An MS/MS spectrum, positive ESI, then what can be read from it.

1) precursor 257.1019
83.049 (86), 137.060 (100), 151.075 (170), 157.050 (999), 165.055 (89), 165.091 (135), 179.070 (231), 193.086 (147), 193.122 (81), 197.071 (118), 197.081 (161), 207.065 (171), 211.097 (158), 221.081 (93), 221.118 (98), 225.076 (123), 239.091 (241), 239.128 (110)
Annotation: Likely formula C12H16O6 ([M+H]+, ion C12H17O6+). RT 11.5 min.
Peaks:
- 83.049 C5H7O+
- 137.060 C8H9O2+
- 151.075 C9H11O2+
- 157.050 C7H9O4+
- 165.055 C9H9O3+ (loss of C3H8O3)
- 165.091 C10H13O2+ (loss of C2H4O4)
- 179.070 C10H11O3+ (loss of C2H6O3)
- 193.086 C11H13O3+ (loss of CH2O2 + H2O)
- 197.081 C10H13O4+ (loss of C2H4O2)
- 207.065 C11H11O4+ (loss of CH6O2)
- 211.097 C11H15O4+ (loss of CH2O2)
- 221.081 C12H13O4+ (loss of 2 H2O)
- 225.076 C11H13O5+ (loss of CH4O)
- 239.091 C12H15O5+ (loss of H2O)

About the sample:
Listed for the study as a whole: Synechococcus, environmental samples
Mass spectrometer: Q Exactive HF
Preparation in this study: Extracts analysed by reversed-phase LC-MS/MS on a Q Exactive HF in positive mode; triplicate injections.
Material: marine dissolved organic matter
Method: positive mode LC-MS/MS, Q Exactive HF
Data set: DOM Interlab-LCMS 2021 - Lab24
MassIVE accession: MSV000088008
